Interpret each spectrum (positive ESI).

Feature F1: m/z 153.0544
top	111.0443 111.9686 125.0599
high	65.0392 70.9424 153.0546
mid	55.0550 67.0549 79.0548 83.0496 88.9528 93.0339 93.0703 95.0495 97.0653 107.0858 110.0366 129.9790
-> Ion formula C8H9O3+; adduct and structure open. Estimated probability 0.99. Observed at 6.5 min.
Peak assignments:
  153.0546 C8H9O3+ precursor
  125.0599 C7H9O2+ loss of CO
  111.0443 C6H7O2+ loss of C2H2O
  97.0653 C6H9O+ loss of C2O2
  95.0495 C6H7O+ loss of C2H2O2
  93.0339 C6H5O+ loss of C2H4O2
  83.0496 C5H7O+ loss of C3H2O2
  79.0548 C6H7+ loss of C2H2O3
  67.0549 C5H7+ loss of C3H2O3
  65.0392 C5H5+ loss of C3H4O3
  55.0550 C4H7+ loss of C4H2O3

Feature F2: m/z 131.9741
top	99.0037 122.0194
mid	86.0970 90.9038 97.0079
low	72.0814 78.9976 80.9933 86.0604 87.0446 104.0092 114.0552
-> Unassigned. Observed at 6.5 min.

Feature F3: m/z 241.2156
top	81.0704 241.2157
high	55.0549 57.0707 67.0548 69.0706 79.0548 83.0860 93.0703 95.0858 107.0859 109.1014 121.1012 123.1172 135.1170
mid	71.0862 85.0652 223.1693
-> Ion formula C15H29O2+; adduct and structure open. Estimated probability 0.99. Observed at 6.6 min.
Peak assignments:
  241.2157 C15H29O2+ precursor
  123.1172 C9H15+
  121.1012 C9H13+
  109.1014 C8H13+
  107.0859 C8H11+
  95.0858 C7H11+
  93.0703 C7H9+
  85.0652 C5H9O+
  83.0860 C6H11+
  81.0704 C6H9+
  79.0548 C6H7+
  71.0862 C5H11+
  69.0706 C5H9+
  67.0548 C5H7+
  57.0707 C4H9+
  55.0549 C4H7+

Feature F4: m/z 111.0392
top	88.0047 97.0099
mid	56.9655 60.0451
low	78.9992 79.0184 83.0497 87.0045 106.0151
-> Unknown. Observed at 6.7 min.

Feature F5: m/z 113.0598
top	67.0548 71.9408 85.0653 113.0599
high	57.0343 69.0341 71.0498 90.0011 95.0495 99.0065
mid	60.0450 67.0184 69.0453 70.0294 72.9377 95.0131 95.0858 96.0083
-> Ion formula C6H9O2+; adduct and structure open. Estimated probability 0.95. Observed at 6.8 min.
Peak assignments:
  113.0599 C6H9O2+ precursor
  95.0495 C6H7O+ loss of H2O
  85.0653 C5H9O+ loss of CO
  71.0498 C4H7O+ loss of C2H2O
  69.0341 C4H5O+ loss of C2H4O
  67.0548 C5H7+ loss of CH2O2
  67.0184 C4H3O+ loss of C2H6O
  57.0343 C3H5O+ loss of C3H4O

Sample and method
Instrument: Q Exactive Plus
Method: C8 column, positive mode, Q Exactive Plus
Run type: blank
Title: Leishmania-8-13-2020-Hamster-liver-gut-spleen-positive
